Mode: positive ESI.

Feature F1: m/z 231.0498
low abundance (below 10%): 213.0408 / 189.0434 / 188.0390 / 186.0239 / 176.0541 / 171.0674 / 164.0538 / 155.0486 / 145.0508 / 130.0879 / 128.0442 / 111.0454 / 110.0330 / 86.0614 / 86.0329 / 84.9608. less abundant (10-30%): 198.0494 / 105.0186 [C3H5O4+] / 99.0446 [C5H7O2+] / 86.0969. abundant (above 30% of base peak): 172.0967 / 127.0391 [C6H7O3+] / 109.0287 [C6H5O2+] / 97.0288 [C5H5O2+] / 87.0446 [C4H7O2+] / 87.0082 [C3H3O3+] / 85.0290 [C4H5O2+] / 81.0341 [C5H5O+].
What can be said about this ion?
Level 4: C9H11O7+. Retention 54 s.

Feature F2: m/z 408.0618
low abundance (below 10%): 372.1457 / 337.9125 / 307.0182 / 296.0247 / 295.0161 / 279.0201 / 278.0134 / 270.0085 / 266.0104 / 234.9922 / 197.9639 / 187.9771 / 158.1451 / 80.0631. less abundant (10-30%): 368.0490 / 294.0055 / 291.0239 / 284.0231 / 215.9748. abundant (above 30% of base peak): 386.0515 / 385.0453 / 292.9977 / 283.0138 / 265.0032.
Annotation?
No confident match or formula. Retention 63 s.

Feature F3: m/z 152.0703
low abundance (below 10%): 130.9820 / 130.0182 / 129.0219 / 128.0195 / 125.0612 / 111.0456 / 109.9602 / 107.9603 / 107.0869 / 105.0049 / 100.0258 / 93.0714 / 82.0738. less abundant (10-30%): 152.0706 [C8H10NO2+ (precursor)] / 79.0548 [C6H7+]. abundant (above 30% of base peak): 81.0704 [C6H9+].
What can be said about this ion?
Composition C8H10NO2+; not identified further. Retention 66 s.

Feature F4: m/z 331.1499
low abundance (below 10%): 315.1263 / 296.1129 / 260.0916 [C14H14NO4+] / 218.0810 [C12H12NO3+] / 195.0846 / 166.0863 [C9H12NO2+] / 153.0740 / 109.0287 [C6H5O2+] / 103.0394 / 81.0342 / 79.0548. less abundant (10-30%): 314.1231 [C14H20NO7+] / 145.0495 [C6H9O4+] / 127.0391 [C6H7O3+] / 97.0288 [C5H5O2+] / 81.0705 [C6H9+]. abundant (above 30% of base peak): 194.0812 [C10H12NO3+] / 152.0706 [C8H10NO2+] / 85.0290 [C4H5O2+].
What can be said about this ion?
Likely formula C14H19NO7 ([M+NH4]+, ion C14H23N2O7+). Retention 75 s.
Candidates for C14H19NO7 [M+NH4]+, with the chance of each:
- 0.21 O=C1C2CC=CCC2C(=O)N1C1OC(CO)C(O)C(O)C1O (in silico)
- 0.79 none of these

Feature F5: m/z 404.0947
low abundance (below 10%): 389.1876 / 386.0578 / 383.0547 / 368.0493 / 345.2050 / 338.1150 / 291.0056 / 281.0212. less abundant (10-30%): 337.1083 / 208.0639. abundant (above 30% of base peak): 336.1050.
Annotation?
Composition C17H19NNaO9+; not identified further. Another ion of the same compound would help confirm this. Retention 77 s.

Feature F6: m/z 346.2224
low abundance (below 10%): 145.0517 / 128.1081 / 103.0962 / 84.0820 / 81.0712. less abundant (10-30%): 123.1171. abundant (above 30% of base peak): 346.2220 [C17H32NO6+ (precursor)] / 102.0918 [C5H12NO+].
Best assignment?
Likely formula C17H31NO6 ([M+H]+, ion C17H32NO6+). Retention 88 s.
Candidates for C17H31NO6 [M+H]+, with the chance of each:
- 0.16 CC1(C)CC(OC(=O)CCC(=O)OCCO)CC(C)(C)N1CCO (in silico)
- 0.05 CC1(C)CC(OCCOC(=O)CCC(=O)O)CC(C)(C)N1CCO (in silico)
- 0.79 none of these

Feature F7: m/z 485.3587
low abundance (below 10%): 385.2764 [C25H37O3+] / 306.9212 / 202.1107 [C12H14N2O+•] / 185.1743 / 162.0772 / 128.1084 [C7H14NO+] / 123.1184 / 103.0959 / 84.0823. less abundant (10-30%): 302.2019. abundant (above 30% of base peak): 485.3582 [C26H49N2O6+ (precursor)] / 184.1697 [C11H22NO+] / 102.0918 [C5H12NO+].
What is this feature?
Likely formula C26H48N2O6 ([M+H]+, ion C26H49N2O6+). Retention 89 s.
Candidates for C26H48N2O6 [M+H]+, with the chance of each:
- 0.49 CC1(C)CC(OC(=O)CCC(=O)OC2CC(C)(C)N(CCO)C(C)(C)C2)CC(C)(C)N1CCO
- 0.05 CCON1C(C)(C)CC(OC(=O)CCC(=O)OC2CC(C)(C)N(OCC)C(C)(C)C2)CC1(C)C
- 0.46 none of these

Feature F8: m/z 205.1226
low abundance (below 10%): 189.1301 / 188.0734 / 178.0522 / 174.9750 / 163.1142 / 161.1344 / 147.0824 / 131.0871 / 130.0865 / 123.0821 / 122.0700 / 113.0182 / 107.0871 / 105.0713 / 91.0557 / 86.0074 / 85.0298 / 81.0711 / 79.0555. less abundant (10-30%): 205.1224 [C13H17O2+ (precursor)] / 159.1168 [C12H15+] / 158.0815 / 131.9670 / 119.0857 [C9H11+] / 101.0601 [C5H9O2+] / 87.0455. abundant (above 30% of base peak): 121.0650 [C8H9O+] / 93.0704 [C7H9+].
Annotation?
Composition C13H17O2+; not identified further. Retention 96 s.

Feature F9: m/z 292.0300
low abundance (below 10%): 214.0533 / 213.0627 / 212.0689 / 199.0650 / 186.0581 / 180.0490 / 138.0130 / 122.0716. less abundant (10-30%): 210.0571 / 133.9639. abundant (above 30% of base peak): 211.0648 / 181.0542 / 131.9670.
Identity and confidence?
Not annotated. Retention 99 s.

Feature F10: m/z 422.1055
low abundance (below 10%): 380.1226 / 379.1191 / 360.1059 / 354.1045 / 337.1082 / 336.1052 [C14H19NNaO7+] / 318.0944 [C14H17NNaO6+] / 271.0422 / 242.0665 / 227.0523 [C8H12NaO6+] / 225.0589 / 224.0549 [C10H10NO5+] / 202.0475 / 196.0605 [C9H10NO4+] / 174.0526 [C8H9NNaO2+] / 127.0394 / 85.0288. less abundant (10-30%): 378.1159 [C16H21NNaO8+]. abundant (above 30% of base peak): 422.1055 [C17H21NNaO10+ (precursor)].
Best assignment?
Likely formula C17H21NO10 ([M+Na]+, ion C17H21NNaO10+). Retention 114 s.
Candidates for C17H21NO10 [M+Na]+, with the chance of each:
- 0.07 CC(=O)Nc1ccc(OC2OC(COC(=O)CC(=O)O)C(O)C(O)C2O)cc1 (in silico)
- 0.03 O=C(O)CC(=O)OCC1OC(Oc2cc3c(cc2O)NCC3)C(O)C(O)C1O (in silico)
- 0.90 none of these

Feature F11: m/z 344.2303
low abundance (below 10%): 328.2050 / 283.1758 [C12H27O7+] / 239.1535 / 221.1413 / 134.0895 / 131.0910 / 123.1185 / 121.0664 / 90.0637 / 87.0457 / 85.0299 / 81.0714. less abundant (10-30%): 177.1121 [C8H17O4+]. abundant (above 30% of base peak): 327.2012 [C14H31O8+] / 133.0861 [C6H13O3+] / 130.0865 / 89.0603 [C4H9O2+].
Annotation?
Composition C14H34NO8+; not identified further. Class: Organooxygen compounds. Retention 117 s.

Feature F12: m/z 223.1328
less abundant (10-30%): 207.1412 / 200.9756 / 179.1067 [C11H15O2+] / 179.0603 / 177.1274 [C12H17O+] / 165.0911 [C10H13O2+] / 161.1326 [C12H17+] / 155.9747 / 145.1013 [C11H13+] / 137.0472 / 135.1169 [C10H15+] / 135.0822 / 107.0859 [C8H11+] / 105.0703 [C8H9+]. abundant (above 30% of base peak): 223.1327 [C13H19O3+ (precursor)] / 205.1223 [C13H17O2+] / 196.0605 / 163.1117 [C11H15O+] / 159.1168 [C12H15+] / 149.0962 [C10H13O+] / 123.1170 / 123.0807 [C8H11O+] / 121.1029 / 121.0650 [C8H9O+] / 119.0858 [C9H11+] / 95.0860 [C7H11+] / 93.0704 [C7H9+] / 85.0290 [C4H5O2+].
Best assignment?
Composition C13H19O3+; not identified further. Retention 119 s.

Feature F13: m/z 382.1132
low abundance (below 10%): 382.1126 [C17H20NO9+ (precursor)] / 231.0538 / 213.0395 [C9H9O6+] / 194.0812 [C10H12NO3+] / 192.0657 [C10H10NO3+] / 183.0873 / 128.0440 / 124.0394 [C6H6NO2+] / 110.0333 / 107.0494 [C7H7O+] / 97.0289 [C5H5O2+]. less abundant (10-30%): 261.0951 / 232.0970 [C13H14NO3+] / 218.0811 [C12H12NO3+] / 189.0394 [C7H9O6+] / 171.0286 [C7H7O5+] / 164.0705 [C9H10NO2+] / 99.0445 [C5H7O2+] / 87.0082 [C3H3O3+] / 81.0705 [C6H9+] / 79.0549 [C6H7+]. abundant (above 30% of base peak): 260.0917 [C14H14NO4+] / 182.0812 [C9H12NO3+] / 152.0706 [C8H10NO2+] / 127.0391 [C6H7O3+] / 109.0287 [C6H5O2+] / 85.0290 [C4H5O2+] / 81.0341 [C5H5O+].
Identity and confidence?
Best ion formula, uncertain: C17H20NO9+. Retention 122 s.

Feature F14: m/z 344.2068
low abundance (below 10%): 156.1019 / 131.0899 / 124.1204 / 115.0394 / 90.0554 / 84.0813 / 81.0705 [C6H9+]. less abundant (10-30%): 344.2066 [C17H30NO6+ (precursor)] / 123.1170. abundant (above 30% of base peak): 130.0864 [C6H12NO2+].
Annotation?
Composition C17H30NO6+; not identified further. Retention 123 s.

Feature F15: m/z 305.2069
low abundance (below 10%): 288.2027 / 202.1104 / 147.1212 / 145.0507 / 143.0945 / 132.1028 / 129.1106 / 127.0406 / 123.1184 / 116.1086 / 112.0773 / 100.0772 / 81.0713. less abundant (10-30%): 287.1961 [C14H27N2O4+] / 110.0968 [C7H12N+]. abundant (above 30% of base peak): 305.2070 [C14H29N2O5+ (precursor)] / 146.1176 [C7H16NO2+] / 128.1072 [C7H14NO+].
What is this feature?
Likely formula C14H28N2O5 ([M+H]+, ion C14H29N2O5+). Class: Carboxylic acids and derivatives. Retention 124 s.

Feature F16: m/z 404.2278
low abundance (below 10%): 209.1539 [C13H21O2+] / 209.1181 [C12H17O3+] / 209.0637 / 207.0651 [C11H11O4+] / 196.0603 [C9H10NO4+] / 180.0655 [C9H10NO3+] / 178.0524 / 165.1274 [C11H17O+] / 163.1116 [C11H15O+] / 161.1326 [C12H17+] / 121.1014 / 119.0857 [C9H11+] / 113.0613 / 105.0702 [C8H9+] / 85.0654 [C5H9O+] / 85.0298. less abundant (10-30%): 226.0709 / 224.0557 / 208.1445 / 189.1273 [C13H17O+] / 149.0961 [C10H13O+] / 147.1168 [C11H15+] / 135.1168 [C10H15+] / 123.1170 / 123.0806 [C8H11O+] / 95.0860 [C7H11+]. abundant (above 30% of base peak): 208.0604 [C10H10NO4+] / 207.1379 [C13H19O2+].
Identity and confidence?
Composition C19H34NO8+; not identified further. Retention 127 s.

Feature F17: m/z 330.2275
low abundance (below 10%): 142.1226 [C8H16NO+] / 124.1206 / 117.1107 / 115.0391 [C5H7O3+] / 87.0446 / 84.0813 [C5H10N+] / 81.0705 [C6H9+] / 76.0763 [C3H10NO+]. less abundant (10-30%): 123.1170. abundant (above 30% of base peak): 330.2273 [C17H32NO5+ (precursor)] / 116.1073 [C6H14NO+].
Best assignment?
Likely formula C17H31NO5 ([M+H]+, ion C17H32NO5+). Class: Fatty Acyls. Retention 131 s.
Candidates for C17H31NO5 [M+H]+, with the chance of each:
- 0.09 COCCN1C(C)(C)CC(OC(=O)CCCC(=O)O)CC1(C)C (in silico)
- 0.06 COCCN1C(C)(C)CC(OC(=O)CCC(=O)OC)CC1(C)C (in silico)
- 0.85 none of these

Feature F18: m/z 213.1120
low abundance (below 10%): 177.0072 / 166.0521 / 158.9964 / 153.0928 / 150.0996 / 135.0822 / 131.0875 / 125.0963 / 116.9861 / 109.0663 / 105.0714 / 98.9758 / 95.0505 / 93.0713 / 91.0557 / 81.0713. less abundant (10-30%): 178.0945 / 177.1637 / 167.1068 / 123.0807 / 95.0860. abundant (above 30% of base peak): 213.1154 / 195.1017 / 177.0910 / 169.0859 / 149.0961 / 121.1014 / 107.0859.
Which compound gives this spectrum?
Unassigned. Retention 134 s.

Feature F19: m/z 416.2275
low abundance (below 10%): 382.1194 / 332.0746 / 260.0960 / 242.1394 [C12H20NO4+] / 231.0536 / 218.0847 / 203.1110 / 194.0842 / 176.0942 / 152.0726 / 145.0496 [C6H9O4+] / 124.1218 / 115.0391 [C5H7O3+] / 109.0287 [C6H5O2+] / 102.0928 / 99.0455 / 89.0603 / 85.0290 [C4H5O2+] / 84.0814 [C5H10N+]. less abundant (10-30%): 374.0844 / 217.1264 / 159.0652 [C7H11O4+] / 127.0392 [C6H7O3+] / 81.0705 [C6H9+]. abundant (above 30% of base peak): 416.2279 [C20H34NO8+ (precursor)] / 216.1230 [C10H18NO4+] / 202.1073 [C9H16NO4+] / 123.1170.
Best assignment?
Likely formula C20H33NO8 ([M+H]+, ion C20H34NO8+). Retention 134 s.

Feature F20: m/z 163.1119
low abundance (below 10%): 147.0826 / 141.9809 / 141.0567 / 140.9844 / 136.0758 / 135.0443 / 123.0805 [C8H11O+] / 120.0907 / 116.0723 / 108.0892 / 95.0859 [C7H11+] / 95.0497 [C6H7O+] / 81.0713 / 80.9456 / 79.0556. less abundant (10-30%): 163.1139 [C11H15O+ (precursor)] / 150.0640 / 147.0441 / 136.1202 / 121.1014 / 119.0857 [C9H11+] / 105.0702 [C8H9+] / 93.0704 [C7H9+] / 91.0558. abundant (above 30% of base peak): 139.9822 / 135.1169 [C10H15+] / 116.9665 / 107.0859 [C8H11+].
Identity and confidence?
Composition C11H15O+; not identified further. Possibly formed in the source. Retention 136 s.

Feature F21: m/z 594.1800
low abundance (below 10%): 449.1086 [C21H21O11+] / 415.1016 [C21H19O9+] / 412.1032 [C21H18NO8+] / 395.0851 [C14H19O13+] / 394.0916 / 367.0809 [C20H15O7+] / 311.0549 [C17H11O6+] / 300.0583. less abundant (10-30%): 431.1148 / 413.0865 [C21H17O9+] / 397.0914 [C21H17O8+] / 379.0806 / 369.0803 / 353.0654 [C19H13O7+] / 345.0607 [C17H13O8+] / 337.0706 [C19H13O6+] / 330.0688 / 327.0498 [C17H11O7+] / 315.0708 / 313.0700 [C17H13O6+] / 283.0598 [C16H11O5+] / 86.0606 [C4H8NO+] / 85.0290 [C4H5O2+]. abundant (above 30% of base peak): 430.1130 [C21H20NO9+] / 368.0765 [C19H14NO7+] / 329.0654 [C17H13O7+] / 314.0658 [C16H12NO6+] / 299.0548 [C16H11O6+].
Which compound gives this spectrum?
Likely formula C27H31NO14 ([M+H]+, ion C27H32NO14+). Retention 137 s.

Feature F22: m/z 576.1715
low abundance (below 10%): 431.1161 / 413.0966 / 412.1026 / 395.0869 / 394.0925 / 369.0798 / 345.0598 [C17H13O8+] / 330.0683 / 328.0543 / 323.0545 / 314.0313 [C15H8NO7+] / 311.0545 [C17H11O6+] / 300.0584 / 85.0290 [C4H5O2+]. less abundant (10-30%): 430.1131 [C21H20NO9+] / 368.0764 [C19H14NO7+] / 329.0653 [C17H13O7+] / 327.0496 [C17H11O7+] / 315.0704 / 299.0548 [C16H11O6+] / 86.0606 [C4H8NO+]. abundant (above 30% of base peak): 314.0656 [C16H12NO6+].
Best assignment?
Composition C27H30NO13+; not identified further. Another ion of the same compound would help confirm this. Retention 137 s.

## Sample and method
Organism: Zea mays
MS platform: Q-Exactive
Study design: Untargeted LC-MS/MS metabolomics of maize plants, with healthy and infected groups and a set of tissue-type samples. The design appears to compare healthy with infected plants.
Health: healthy
Method: Q-Exactive LC-MS/MS
Study: 3D-Maize I
